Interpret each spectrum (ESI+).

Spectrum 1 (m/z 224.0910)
224.091 51 C11H14NO4+ (precursor)
206.080 9 C11H12NO3+ (loss of H2O)
193.073 11 C10H11NO3+•
192.065 8 C10H10NO3+ (loss of CH4O)
188.070 12 C11H10NO2+ (loss of 2 H2O)
177.054 11 C10H9O3+ (loss of CH5NO)
177.041 7
164.070 7 C9H10NO2+ (loss of C2H4O2)
164.034 25 C8H6NO3+ (loss of C3H8O)
149.059 10 C9H9O2+ (loss of C2H5NO2)
146.060 6 C9H8NO+ (loss of C2H6O3)
142.050 7 C6H8NO3+ (loss of C5H6O)
124.039 100 C6H6NO2+
83.049 13 C5H7O+
Annotation?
Composition C11H14NO4+; not identified further. Estimated probability 1.00. Observed at 159 s.

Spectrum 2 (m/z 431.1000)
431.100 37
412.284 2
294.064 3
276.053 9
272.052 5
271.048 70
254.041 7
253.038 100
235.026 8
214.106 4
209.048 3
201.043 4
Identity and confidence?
Not annotated. Observed at 160 s.

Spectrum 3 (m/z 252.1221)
252.122 41 C13H18NO4+ (precursor)
234.111 8 C13H16NO3+ (loss of H2O)
220.096 9 C12H14NO3+ (loss of CH4O)
211.144 7
209.044 14
203.094 16 C12H13NO2+•
193.068 6
192.101 8 C11H14NO2+ (loss of C2H4O2)
192.065 100 C10H10NO3+ (loss of C3H8O)
178.085 6 C10H12NO2+ (loss of C3H6O2)
165.018 7 C8H5O4+ (loss of C5H13N)
162.067 6
161.059 5 C10H9O2+ (loss of C3H9NO2)
151.002 6
Annotation?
Composition C13H18NO4+; not identified further. Estimated probability 0.99. Observed at 161 s.

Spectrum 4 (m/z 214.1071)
214.107 22 C10H16NO4+ (precursor)
197.081 4
196.097 4 C10H14NO3+ (loss of H2O)
186.091 3
173.100 4
172.096 100 C8H14NO3+ (loss of C2H2O)
171.065 3
154.086 3
151.073 4
140.034 3
139.073 3
86.096 10 C5H12N+
85.065 7 C5H9O+
57.070 11 C4H9+
Best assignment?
Composition C10H16NO4+; not identified further. Estimated probability 1.00. Observed at 161 s.

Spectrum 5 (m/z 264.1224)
264.123 74 C14H18NO4+ (precursor)
204.101 32 C12H14NO2+ (loss of C2H4O2)
202.122 46 C13H16NO+ (loss of CH2O3)
190.085 34 C11H12NO2+ (loss of C3H6O2)
176.070 36 C10H10NO2+ (loss of C4H8O2)
173.096 36 C12H13O+ (loss of C2H5NO3)
163.075 54 C10H11O2+
162.090 39 C10H12NO+
161.095 36 C11H13O+
160.075 48 C10H10NO+
145.064 54 C10H9O+
135.080 54 C9H11O+
117.070 35 C9H9+
107.049 100 C7H7O+
Identity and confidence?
Composition C14H18NO4+; not identified further. Estimated probability 0.98. Observed at 160 s.

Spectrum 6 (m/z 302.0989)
302.099 100 C14H17NNaO5+ (precursor)
272.088 21 C13H15NNaO4+ (loss of CH2O)
271.081 33 C13H14NNaO4+•
254.078 74 C13H13NNaO3+ (loss of CH4O2)
253.070 6
229.080 7
228.075 56 C12H13NaO3+•
213.052 24 C11H10NaO3+ (loss of C3H7NO2)
211.073 10 C12H12NaO2+ (loss of C2H5NO3)
199.036 51 C10H8NaO3+
173.058 6 C9H10NaO2+
161.057 7 C8H10NaO2+
151.073 6 C7H12NaO2+
142.122 6
What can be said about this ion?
Ion C14H17NNaO5+, likely [M+Na]+ of C14H17NO5; structure open. Estimated probability 0.98. Observed at 158 s.
Chance of each structure for C14H17NO5 [M+Na]+: C=C1C(O)C2(C(=O)N1OC)C(=CCC)C=CC(=O)C2O (0.24); CCC=C1C=CC(=O)C(O)C12C(=O)N(OC)C1(C)OC21 (0.08); C=C1C2OC3(O)CC4OC3C2(C(=O)N1OC)C4C=CC (0.03); something else (0.65)

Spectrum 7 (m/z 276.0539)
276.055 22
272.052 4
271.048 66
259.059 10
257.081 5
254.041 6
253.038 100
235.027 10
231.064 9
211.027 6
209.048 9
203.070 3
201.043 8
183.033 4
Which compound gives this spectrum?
No confident match or formula. Observed at 160 s.

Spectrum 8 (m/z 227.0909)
227.091 86 C11H15O5+ (precursor)
209.081 13 C11H13O4+ (loss of H2O)
183.065 100 C9H11O4+ (loss of C2H4O)
179.070 5 C10H11O3+ (loss of CH4O2)
167.070 11 C9H11O3+ (loss of C2H4O2)
167.033 6 C8H7O4+ (loss of C3H8O)
165.088 9
165.054 13 C9H9O3+ (loss of C2H6O2)
151.075 23 C9H11O2+ (loss of C2H4O3)
149.059 5 C9H9O2+ (loss of C2H6O3)
141.054 10 C7H9O3+ (loss of C4H6O2)
137.059 5 C8H9O2+ (loss of C3H6O3)
123.044 12 C7H7O2+
86.096 9
Annotation?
Ion C11H15O5+, likely [M+H]+ of C11H14O5; structure open. Estimated probability 0.97. Observed at 160 s.
Chance of each structure for C11H14O5 [M+H]+: pyrenocine B, COc1cc(=O)oc(C)c1C(=O)CC(C)O (0.15); Isochlamydosporol, COc1cc(=O)oc2c1C(O)OC(C)C2C (0.09); something else (0.76)

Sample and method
Organism: Alternaria
MS platform: Q Exactive
Study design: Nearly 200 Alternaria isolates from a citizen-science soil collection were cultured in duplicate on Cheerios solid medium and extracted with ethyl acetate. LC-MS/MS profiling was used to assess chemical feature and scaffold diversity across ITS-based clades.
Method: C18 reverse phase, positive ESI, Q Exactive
Time: 3 weeks
Extract: ethyl acetate
Material: fungal culture extract
Dataset: Chemical and Genetic Fungal Diversity
